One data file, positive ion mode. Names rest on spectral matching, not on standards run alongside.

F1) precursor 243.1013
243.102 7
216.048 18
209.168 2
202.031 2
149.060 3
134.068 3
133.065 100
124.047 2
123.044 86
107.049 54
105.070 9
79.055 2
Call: Neutral formula C15H14O3 ([M+H]+); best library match Equol, SMILES c1c(O)ccc2c1OCC(c1ccc(O)cc1)C2. Compound class: Phenylpropanoids and polyketides / Isoflavonoids. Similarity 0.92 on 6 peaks. It comes off at 4.2 min.
Peak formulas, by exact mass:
- 79.055 C6H7+
- 105.070 C8H9+
- 107.049 C7H7O+ hydroxybenzyl
- 123.044 C7H7O2+
- 133.065 C9H9O+
- 149.060 C9H9O2+ from *C1COc2cc(O)ccc2C1
- 243.102 C15H15O3+ (precursor)

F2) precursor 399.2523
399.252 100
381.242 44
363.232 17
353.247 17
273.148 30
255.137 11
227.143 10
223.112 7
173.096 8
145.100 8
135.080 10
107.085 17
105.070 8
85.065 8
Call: Composition C25H35O4+; not identified further. Class: Prenol lipids. It comes off at 4.2 min.
Peak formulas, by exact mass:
- 85.065 C5H9O+
- 105.070 C8H9+
- 107.085 C8H11+
- 135.080 C9H11O+
- 145.100 C11H13+
- 173.096 C12H13O+
- 223.112 C16H15O+
- 227.143 C16H19O+
- 273.148 C17H21O3+
- 353.247 C24H33O2+ (loss of CH2O2)
- 363.232 C25H31O2+ (loss of 2 H2O)
- 381.242 C25H33O3+ (loss of H2O)
- 399.252 C25H35O4+ (precursor)

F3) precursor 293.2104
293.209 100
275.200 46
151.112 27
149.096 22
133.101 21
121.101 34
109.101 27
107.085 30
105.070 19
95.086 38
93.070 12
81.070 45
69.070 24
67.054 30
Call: Composition C18H29O3+; not identified further. Class: Fatty Acyls. It comes off at 4.2 min.
Peak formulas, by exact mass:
- 67.054 C5H7+
- 69.070 C5H9+
- 81.070 C6H9+
- 93.070 C7H9+
- 95.086 C7H11+
- 105.070 C8H9+
- 107.085 C8H11+
- 109.101 C8H13+
- 121.101 C9H13+
- 133.101 C10H13+
- 149.096 C10H13O+
- 151.112 C10H15O+
- 275.200 C18H27O2+ (loss of H2O)
- 293.209 C18H29O3+ (precursor)

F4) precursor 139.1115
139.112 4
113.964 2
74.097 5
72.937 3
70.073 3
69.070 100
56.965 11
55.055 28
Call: Composition C9H15O+; not identified further. It comes off at 4.2 min.
Peak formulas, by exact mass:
- 55.055 C4H7+ (loss of C5H8O)
- 69.070 C5H9+ (loss of C4H6O)
- 139.112 C9H15O+ (precursor)

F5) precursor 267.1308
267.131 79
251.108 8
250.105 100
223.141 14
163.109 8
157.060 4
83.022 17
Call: Ion C11H20N2NaO4+, likely [M+Na]+ of C11H20N2O4; structure open. It comes off at 4.2 min.
Peak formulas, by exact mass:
- 157.060 C6H9N2O3+
- 163.109 C9H16NaO+
- 223.141 C10H20N2NaO2+ (loss of CO2)
- 250.105 C11H17NNaO4+ (loss of NH3)
- 267.131 C11H20N2NaO4+ (precursor)
Structure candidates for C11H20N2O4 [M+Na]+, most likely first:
- 2-(carbamoylcarbamoyl)-2-ethyl-3-methylhexanoic acid, CCCC(C)C(CC)(C(=O)O)C(=O)NC(N)=O 25%
- not listed 75%

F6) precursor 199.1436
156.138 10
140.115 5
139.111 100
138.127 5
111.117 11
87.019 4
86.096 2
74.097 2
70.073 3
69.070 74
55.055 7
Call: Composition C10H19N2O2+; not identified further. It comes off at 4.2 min.
Peak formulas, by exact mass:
- 55.055 C4H7+
- 69.070 C5H9+
- 87.019 C2H3N2O2+
- 111.117 C8H15+ (loss of C2H4N2O2)
- 138.127 C9H16N+ (loss of CH3NO2)
- 139.111 C9H15O+ (loss of CH4N2O)
- 156.138 C9H18NO+ (loss of HNCO)

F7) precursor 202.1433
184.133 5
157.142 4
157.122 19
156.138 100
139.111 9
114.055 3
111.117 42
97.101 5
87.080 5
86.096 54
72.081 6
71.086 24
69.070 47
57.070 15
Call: Ion C10H20NO3+, likely [M+H]+ of C10H19NO3; structure open. It comes off at 4.2 min.
Peak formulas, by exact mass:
- 57.070 C4H9+
- 69.070 C5H9+
- 71.086 C5H11+
- 72.081 C4H10N+
- 86.096 C5H12N+
- 87.080 C5H11O+
- 97.101 C7H13+
- 111.117 C8H15+ (loss of C2H5NO3)
- 139.111 C9H15O+ (loss of CH5NO2)
- 156.138 C9H18NO+ (loss of CH2O2)
- 157.122 C9H17O2+ (loss of CH3NO)
- 184.133 C10H18NO2+ (loss of H2O)

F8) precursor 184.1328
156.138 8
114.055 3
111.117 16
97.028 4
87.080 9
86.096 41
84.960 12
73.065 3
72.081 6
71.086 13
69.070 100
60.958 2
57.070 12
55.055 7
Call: Composition C10H18NO2+; not identified further. It comes off at 4.2 min.
Peak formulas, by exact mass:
- 55.055 C4H7+
- 57.070 C4H9+
- 69.070 C5H9+
- 71.086 C5H11+
- 72.081 C4H10N+
- 86.096 C5H12N+ (loss of C5H6O2)
- 87.080 C5H11O+ (loss of C5H7NO)
- 97.028 C5H5O2+ (loss of C5H13N)
- 111.117 C8H15+ (loss of C2H3NO2)
- 156.138 C9H18NO+ (loss of CO)

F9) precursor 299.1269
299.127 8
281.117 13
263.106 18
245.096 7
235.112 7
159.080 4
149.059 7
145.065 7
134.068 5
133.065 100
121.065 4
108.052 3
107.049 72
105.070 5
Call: Level 2: Enterolactone | C18H18O4 | [M+H]+ | C1OC(=O)C(Cc2cccc(O)c2)C1Cc1cccc(O)c1. Compound class: Lignans, neolignans and related compounds > Furanoid lignans. It comes off at 4.2 min.
Peak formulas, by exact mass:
- 105.070 C8H9+
- 107.049 C7H7O+ from *Cc1cccc(O)c1
- 121.065 C8H9O+
- 133.065 C9H9O+
- 145.065 C10H9O+
- 149.059 C9H9O2+
- 159.080 C11H11O+
- 235.112 C17H15O+ (loss of CH2O2 + H2O)
- 245.096 C18H13O+ (loss of 3 H2O)
- 263.106 C18H15O2+ (loss of 2 H2O)
- 281.117 C18H17O3+ (loss of H2O)
- 299.127 C18H19O4+ (precursor)

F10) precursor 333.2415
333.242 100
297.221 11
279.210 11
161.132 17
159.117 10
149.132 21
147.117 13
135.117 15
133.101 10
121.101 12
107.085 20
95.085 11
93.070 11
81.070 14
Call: Ion C21H33O3+, likely [M+H]+ of C21H32O3; structure open. Class: Steroids and steroid derivatives. It comes off at 4.3 min.
Peak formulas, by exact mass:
- 81.070 C6H9+
- 93.070 C7H9+
- 95.085 C7H11+
- 107.085 C8H11+
- 121.101 C9H13+
- 133.101 C10H13+
- 135.117 C10H15+
- 147.117 C11H15+
- 149.132 C11H17+
- 159.117 C12H15+
- 161.132 C12H17+
- 279.210 C21H27+ (loss of 3 H2O)
- 297.221 C21H29O+ (loss of 2 H2O)
- 333.242 C21H33O3+ (precursor)
Structure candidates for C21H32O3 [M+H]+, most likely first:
- CC12CCC3C(CCC4CC(O)CCC43C)C1CC=C2C(=O)CO (in silico) 10%
- Alfaxalone, CC(=O)C1CCC2C3CCC4CC(O)CCC4(C)C3C(=O)CC12C 7%
- CC(=O)C1=CC(O)C2C3CCC4CC(O)CCC4(C)C3CCC12C 6%
- CC(=O)C1CC2C3CCC4CC(O)CCC4(C)C3CCC2(C)C1=O 4%
- CC(=O)C12OC1CC1C3CCC4CC(O)CCC4(C)C3CCC12C 3%
- not listed 70%

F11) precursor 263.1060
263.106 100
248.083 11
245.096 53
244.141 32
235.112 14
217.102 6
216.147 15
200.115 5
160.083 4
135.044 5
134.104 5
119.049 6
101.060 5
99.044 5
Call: Composition C18H15O2+; not identified further. It comes off at 4.3 min.
Peak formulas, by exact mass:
- 99.044 C5H7O2+
- 119.049 C8H7O+
- 135.044 C8H7O2+
- 217.102 C17H13+ (loss of CH2O2)
- 235.112 C17H15O+ (loss of CO)
- 245.096 C18H13O+ (loss of H2O)
- 248.083 C17H12O2+•
- 263.106 C18H15O2+ (precursor)
Structure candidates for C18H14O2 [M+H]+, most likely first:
- 5,6-dihydrobenzo[a]anthracene-3,9-diol, Oc1ccc2c(c1)CCc1cc3cc(O)ccc3cc1-2 11%
- not listed 89%

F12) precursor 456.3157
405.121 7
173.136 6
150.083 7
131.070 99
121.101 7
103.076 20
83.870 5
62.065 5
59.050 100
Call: Ion C21H46NO9+, likely [M+NH4]+ of C21H42O9; structure open. It comes off at 4.3 min.
Peak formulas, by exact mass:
- 59.050 C3H7O+
- 103.076 C5H11O2+
- 121.101 C9H13+
- 131.070 C6H11O3+
Structure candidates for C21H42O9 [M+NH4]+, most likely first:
- CC(O)COC(C)COC(C)COC(C)COC(C)COC(C)COC(C)C(=O)O (in silico) 15%
- CC(O)COC(C)COC(C)COC(C)COC(C)COC(C)COCCC(=O)O 5%
- not listed 80%

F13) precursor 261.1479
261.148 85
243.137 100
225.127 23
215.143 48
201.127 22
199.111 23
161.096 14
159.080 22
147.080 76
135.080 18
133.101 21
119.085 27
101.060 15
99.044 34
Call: Ion C16H21O3+, likely [M+H]+ of C16H20O3; structure open. It comes off at 4.3 min.
Peak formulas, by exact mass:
- 99.044 C5H7O2+
- 101.060 C5H9O2+
- 119.085 C9H11+
- 133.101 C10H13+
- 135.080 C9H11O+
- 147.080 C10H11O+
- 159.080 C11H11O+
- 161.096 C11H13O+
- 199.111 C14H15O+ (loss of C2H6O2)
- 201.127 C14H17O+ (loss of C2H4O2)
- 215.143 C15H19O+ (loss of CH2O2)
- 225.127 C16H17O+ (loss of 2 H2O)
- 243.137 C16H19O2+ (loss of H2O)
- 261.148 C16H21O3+ (precursor)
Structure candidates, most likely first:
- CC(O)C=CC1C=CC(=O)C1=CCCCCCC(=O)O as [M+H-H2O]+ 7%
- CC=CCC1C=CC(=O)C1=CCC1CCCC(=O)O1 as [M+H]+ 5%
- not listed 88%

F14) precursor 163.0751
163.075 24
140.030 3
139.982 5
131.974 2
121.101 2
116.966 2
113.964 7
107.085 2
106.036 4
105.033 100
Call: Composition C10H11O2+; not identified further. It comes off at 4.3 min.
Peak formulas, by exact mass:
- 105.033 C7H5O+ (loss of C3H6O)
- 163.075 C10H11O2+ (precursor)
Structure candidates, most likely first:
- 3-hydroxypropyl benzoate, O=C(OCCCO)c1ccccc1 as [M+H-H2O]+ 5%
- Benzoylacetone, CC(=O)CC(=O)c1ccccc1 as [M+H]+ 5%
- Allyl benzoate, C=CCOC(=O)c1ccccc1 as [M+H]+ 4%
- not listed 86%

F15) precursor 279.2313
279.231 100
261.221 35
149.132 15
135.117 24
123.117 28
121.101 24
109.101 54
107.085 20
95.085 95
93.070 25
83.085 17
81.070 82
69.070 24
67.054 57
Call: Composition C18H31O2+; not identified further. Class: Fatty Acyls. It comes off at 4.3 min.
Peak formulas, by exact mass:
- 67.054 C5H7+
- 69.070 C5H9+
- 81.070 C6H9+
- 83.085 C6H11+
- 93.070 C7H9+
- 95.085 C7H11+
- 107.085 C8H11+
- 109.101 C8H13+
- 121.101 C9H13+
- 123.117 C9H15+
- 135.117 C10H15+
- 149.132 C11H17+
- 261.221 C18H29O+ (loss of H2O)
- 279.231 C18H31O2+ (precursor)

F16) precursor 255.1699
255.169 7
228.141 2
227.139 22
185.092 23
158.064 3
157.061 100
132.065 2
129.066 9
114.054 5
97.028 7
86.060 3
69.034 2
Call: Ion C13H23N2O3+, likely [M+H]+ of C13H22N2O3; structure open. Class: Diazines. It comes off at 4.4 min.
Peak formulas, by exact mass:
- 97.028 C5H5O2+
- 114.054 C5H8NO2+
- 129.066 C5H9N2O2+
- 157.061 C6H9N2O3+ (loss of C7H14)
- 185.092 C8H13N2O3+ (loss of C5H10)
- 227.139 C11H19N2O3+ (loss of C2H4)
- 255.169 C13H23N2O3+ (precursor)
Structure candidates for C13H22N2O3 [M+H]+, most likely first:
- 1,5-diethyl-5-pentan-2-yl-1,3-diazinane-2,4,6-trione, CCCC(C)C1(CC)C(=O)NC(=O)N(CC)C1=O 13%
- 5,5-diethyl-1-pentan-3-yl-1,3-diazinane-2,4,6-trione, CCC(CC)N1C(=O)NC(=O)C(CC)(CC)C1=O 4%
- not listed 83%

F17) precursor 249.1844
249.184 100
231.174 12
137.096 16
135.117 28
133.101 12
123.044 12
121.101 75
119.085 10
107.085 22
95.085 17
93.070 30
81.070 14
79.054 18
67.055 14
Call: Composition C16H25O2+; not identified further. It comes off at 4.4 min.
Peak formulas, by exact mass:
- 67.055 C5H7+
- 79.054 C6H7+
- 81.070 C6H9+
- 93.070 C7H9+
- 95.085 C7H11+
- 107.085 C8H11+
- 119.085 C9H11+
- 121.101 C9H13+
- 123.044 C7H7O2+
- 133.101 C10H13+
- 135.117 C10H15+
- 137.096 C9H13O+
- 231.174 C16H23O+ (loss of H2O)
- 249.184 C16H25O2+ (precursor)

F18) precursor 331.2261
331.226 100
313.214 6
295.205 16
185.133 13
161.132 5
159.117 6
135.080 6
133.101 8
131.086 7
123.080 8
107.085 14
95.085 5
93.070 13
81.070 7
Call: Composition C21H31O3+; not identified further. It comes off at 4.5 min.
Peak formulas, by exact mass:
- 81.070 C6H9+
- 93.070 C7H9+
- 95.085 C7H11+
- 107.085 C8H11+
- 123.080 C8H11O+
- 131.086 C10H11+
- 133.101 C10H13+
- 135.080 C9H11O+
- 159.117 C12H15+
- 161.132 C12H17+
- 185.133 C14H17+
- 295.205 C21H27O+ (loss of 2 H2O)
- 331.226 C21H31O3+ (precursor)

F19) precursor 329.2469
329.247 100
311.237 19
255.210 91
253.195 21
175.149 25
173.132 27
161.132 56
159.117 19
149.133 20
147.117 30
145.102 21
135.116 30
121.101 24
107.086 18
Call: Composition C22H33O2+; not identified further. Class: Steroids and steroid derivatives. It comes off at 4.5 min.
Peak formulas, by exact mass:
- 107.086 C8H11+
- 121.101 C9H13+
- 135.116 C10H15+
- 145.102 C11H13+
- 147.117 C11H15+
- 149.133 C11H17+
- 159.117 C12H15+
- 161.132 C12H17+
- 173.132 C13H17+
- 175.149 C13H19+
- 253.195 C19H25+ (loss of C3H8O2)
- 255.210 C19H27+ (loss of C3H6O2)
- 311.237 C22H31O+ (loss of H2O)
- 329.247 C22H33O2+ (precursor)

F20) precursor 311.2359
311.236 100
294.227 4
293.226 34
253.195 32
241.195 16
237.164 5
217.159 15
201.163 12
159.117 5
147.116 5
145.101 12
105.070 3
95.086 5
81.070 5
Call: Composition C22H31O+; not identified further. It comes off at 4.5 min.
Peak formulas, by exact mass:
- 81.070 C6H9+
- 95.086 C7H11+
- 105.070 C8H9+
- 145.101 C11H13+
- 147.116 C11H15+
- 159.117 C12H15+
- 201.163 C15H21+
- 217.159 C15H21O+ (loss of C7H10)
- 237.164 C18H21+ (loss of C4H10O)
- 241.195 C18H25+ (loss of C4H6O)
- 253.195 C19H25+ (loss of C3H6O)
- 293.226 C22H29+ (loss of H2O)
- 311.236 C22H31O+ (precursor)

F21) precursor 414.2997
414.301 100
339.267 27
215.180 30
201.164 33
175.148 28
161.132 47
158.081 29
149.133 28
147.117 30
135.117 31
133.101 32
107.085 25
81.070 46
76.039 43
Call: C26H43NO5, seen as [M+H-2H2O]+. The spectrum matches Glycoursodeoxycholic acid, CC(CCC(=O)NCC(=O)O)C1CCC2C3C(O)CC4CC(O)CCC4(C)C3CCC12C (MSI level 2). Belongs to Lipids and lipid-like molecules > Steroids and steroid derivatives. It comes off at 4.6 min.
Peak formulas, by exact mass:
- 76.039 C2H6NO2+
- 81.070 C6H9+
- 107.085 C8H11+
- 133.101 C10H13+
- 135.117 C10H15+
- 147.117 C11H15+
- 149.133 C11H17+
- 158.081 C7H12NO3+ from *C(C)CCC(=O)NCC(=O)O
- 161.132 C12H17+
- 175.148 C13H19+
- 201.164 C15H21+
- 215.180 C16H23+
- 339.267 C24H35O+ (loss of C2H5NO2)
- 414.301 C26H40NO3+ (precursor)

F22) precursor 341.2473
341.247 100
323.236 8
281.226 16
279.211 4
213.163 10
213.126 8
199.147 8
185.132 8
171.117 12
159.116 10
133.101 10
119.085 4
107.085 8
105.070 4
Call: Ion C23H33O2+, likely [M+H-2H2O]+ of C23H36O4; structure open. Class: Steroids and steroid derivatives. It comes off at 4.6 min.
Peak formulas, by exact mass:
- 105.070 C8H9+
- 107.085 C8H11+
- 119.085 C9H11+
- 133.101 C10H13+
- 159.116 C12H15+
- 171.117 C13H15+
- 185.132 C14H17+
- 199.147 C15H19+
- 213.163 C16H21+
- 279.211 C21H27+ (loss of C2H6O2)
- 281.226 C21H29+ (loss of C2H4O2)
- 323.236 C23H31O+ (loss of H2O)
- 341.247 C23H33O2+ (precursor)
Structure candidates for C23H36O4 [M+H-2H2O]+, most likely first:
- CC(CC(=O)O)C1CCC2C3C=CC4CC(O)CCC4(C)C3CC(O)C12C 8%
- CC(CC(=O)O)C1C=CC2C3C(O)CC4CC(O)CCC4(C)C3CCC12C (in silico) 3%
- not listed 89%

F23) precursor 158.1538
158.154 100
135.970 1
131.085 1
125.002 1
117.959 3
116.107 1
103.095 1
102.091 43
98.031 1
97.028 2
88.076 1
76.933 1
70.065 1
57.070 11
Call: Ion C9H20NO+, likely [M+H]+ of C9H19NO; structure open. It comes off at 4.6 min.
Peak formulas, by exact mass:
- 57.070 C4H9+
- 102.091 C5H12NO+ (loss of C4H8)
- 158.154 C9H20NO+ (precursor)

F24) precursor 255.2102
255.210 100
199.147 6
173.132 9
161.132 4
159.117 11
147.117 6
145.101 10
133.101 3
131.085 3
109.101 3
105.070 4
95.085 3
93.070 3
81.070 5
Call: Composition C19H27+; not identified further. Class: Steroids and steroid derivatives. It comes off at 4.6 min.
Peak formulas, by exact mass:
- 81.070 C6H9+
- 93.070 C7H9+
- 95.085 C7H11+
- 105.070 C8H9+
- 109.101 C8H13+
- 131.085 C10H11+
- 133.101 C10H13+
- 145.101 C11H13+
- 147.117 C11H15+
- 159.117 C12H15+ (loss of C7H12)
- 161.132 C12H17+ (loss of C7H10)
- 173.132 C13H17+ (loss of C6H10)
- 199.147 C15H19+ (loss of C4H8)
- 255.210 C19H27+ (precursor)
Structure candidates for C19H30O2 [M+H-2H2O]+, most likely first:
- CC12C=CCC1C1C(O)CC3CC(O)CCC3(C)C1CC2 10%
- not listed 90%

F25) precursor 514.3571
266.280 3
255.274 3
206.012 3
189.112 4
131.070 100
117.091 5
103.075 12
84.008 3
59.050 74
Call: Ion C24H52NO10+, likely [M+NH4]+ of C24H48O10; structure open. It comes off at 4.6 min.
Peak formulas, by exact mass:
- 59.050 C3H7O+
- 103.075 C5H11O2+
- 117.091 C6H13O2+
- 131.070 C6H11O3+
- 189.112 C9H17O4+
Structure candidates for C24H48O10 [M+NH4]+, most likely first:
- CC(O)COC(C)COC(C)COC(C)COC(C)COC(C)COC(C)COC(C)C(=O)O (in silico) 16%
- CC(O)COC(C)COC(C)COC(C)C(=O)OC(C)COC(C)COC(C)COC(C)CO 8%
- CC(O)COC(C)COC(C)COC(C)COC(C)COC(C)COC(C)COCCC(=O)O 4%
- not listed 72%

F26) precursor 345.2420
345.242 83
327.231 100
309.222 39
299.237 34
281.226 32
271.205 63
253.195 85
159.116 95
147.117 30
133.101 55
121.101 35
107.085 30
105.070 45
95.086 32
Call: Composition C22H33O3+; not identified further. It comes off at 4.7 min.
Peak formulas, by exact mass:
- 95.086 C7H11+
- 105.070 C8H9+
- 107.085 C8H11+
- 121.101 C9H13+
- 133.101 C10H13+
- 147.117 C11H15+
- 159.116 C12H15+
- 253.195 C19H25+ (loss of C3H8O3)
- 271.205 C19H27O+ (loss of C3H6O2)
- 281.226 C21H29+ (loss of CH2O2 + H2O)
- 299.237 C21H31O+ (loss of CH2O2)
- 309.222 C22H29O+ (loss of 2 H2O)
- 327.231 C22H31O2+ (loss of H2O)
- 345.242 C22H33O3+ (precursor)
Structure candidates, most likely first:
- Dinorhyocholic acid, CC(C(=O)O)C1CCC2C3C(O)C(O)C4CC(O)CCC4(C)C3CCC12C as [M+H-2H2O]+ 17%
- CC1C(=O)OC2CC3C4CCC5CC6OC6CC5(C)C4CCC3(C)C21 as [M+H]+ 9%
- CC1C(=O)OC2CC3C4CCC5CC(O)C(O)CC5(C)C4CCC3(C)C21 as [M+H-H2O]+ 7%
- CC(C(=O)O)C1CCC2C3CC(=O)C45CC4CCC5(C)C3CCC12C as [M+H]+ 4%
- CC1C(=O)OC2CC3C4CCC5CC(=O)CCC5(C)C4CCC3(C)C21 as [M+H]+ 4%
- not listed 59%

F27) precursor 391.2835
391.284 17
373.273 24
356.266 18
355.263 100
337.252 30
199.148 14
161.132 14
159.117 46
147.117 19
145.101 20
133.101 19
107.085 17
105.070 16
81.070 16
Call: Ion C24H39O4+, likely [M+H]+ of C24H38O4; structure open. Class: Steroids and steroid derivatives. It comes off at 4.7 min.
Peak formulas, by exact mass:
- 81.070 C6H9+
- 105.070 C8H9+
- 107.085 C8H11+
- 133.101 C10H13+
- 145.101 C11H13+
- 147.117 C11H15+
- 159.117 C12H15+
- 161.132 C12H17+
- 199.148 C15H19+
- 337.252 C24H33O+ (loss of 3 H2O)
- 355.263 C24H35O2+ (loss of 2 H2O)
- 373.273 C24H37O3+ (loss of H2O)
- 391.284 C24H39O4+ (precursor)
Structure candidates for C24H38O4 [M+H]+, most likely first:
- CC(CCC(=O)O)C1CCC2C3CC(=O)C4CC(O)CCC4(C)C3CCC12C 9%
- 3beta,7beta-Dihydroxychol-5-en-24-oic Acid, CC(CCC(=O)O)C1CCC2C3C(O)C=C4CC(O)CCC4(C)C3CCC12C 5%
- not listed 86%

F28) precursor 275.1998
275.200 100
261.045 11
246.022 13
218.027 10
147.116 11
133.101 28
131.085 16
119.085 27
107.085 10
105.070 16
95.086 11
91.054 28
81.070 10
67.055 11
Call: Composition C18H27O2+; not identified further. Class: Fatty Acyls. It comes off at 4.7 min.
Peak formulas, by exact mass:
- 67.055 C5H7+
- 81.070 C6H9+
- 91.054 C7H7+
- 95.086 C7H11+
- 105.070 C8H9+
- 107.085 C8H11+
- 119.085 C9H11+
- 131.085 C10H11+
- 133.101 C10H13+
- 147.116 C11H15+
- 275.200 C18H27O2+ (precursor)

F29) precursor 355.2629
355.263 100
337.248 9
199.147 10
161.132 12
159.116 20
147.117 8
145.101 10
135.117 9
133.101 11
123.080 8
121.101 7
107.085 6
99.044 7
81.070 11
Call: Composition C24H35O2+; not identified further. Class: Steroids and steroid derivatives. It comes off at 4.8 min.
Peak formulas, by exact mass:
- 81.070 C6H9+
- 99.044 C5H7O2+
- 107.085 C8H11+
- 121.101 C9H13+
- 123.080 C8H11O+
- 133.101 C10H13+
- 135.117 C10H15+
- 145.101 C11H13+
- 147.117 C11H15+
- 159.116 C12H15+
- 161.132 C12H17+
- 355.263 C24H35O2+ (precursor)

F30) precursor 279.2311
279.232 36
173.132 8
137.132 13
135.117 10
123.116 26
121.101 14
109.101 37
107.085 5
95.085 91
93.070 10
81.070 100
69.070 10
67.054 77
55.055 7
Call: Composition C18H31O2+; not identified further. Class: Fatty Acyls. It comes off at 4.8 min.
Peak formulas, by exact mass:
- 55.055 C4H7+
- 67.054 C5H7+
- 69.070 C5H9+
- 81.070 C6H9+
- 93.070 C7H9+
- 95.085 C7H11+
- 107.085 C8H11+
- 109.101 C8H13+
- 121.101 C9H13+
- 123.116 C9H15+
- 135.117 C10H15+
- 137.132 C10H17+
- 279.232 C18H31O2+ (precursor)

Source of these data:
Organism: Rattus
MS platform: Q Exactive
Study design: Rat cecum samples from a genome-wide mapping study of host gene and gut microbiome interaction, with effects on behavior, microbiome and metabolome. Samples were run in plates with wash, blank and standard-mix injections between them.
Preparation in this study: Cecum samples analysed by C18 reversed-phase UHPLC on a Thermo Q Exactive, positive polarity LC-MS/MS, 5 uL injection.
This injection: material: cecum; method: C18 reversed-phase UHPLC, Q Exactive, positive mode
Dataset: SEED - Rat Cecum
Keywords: SEED, CMI, rat, cecum
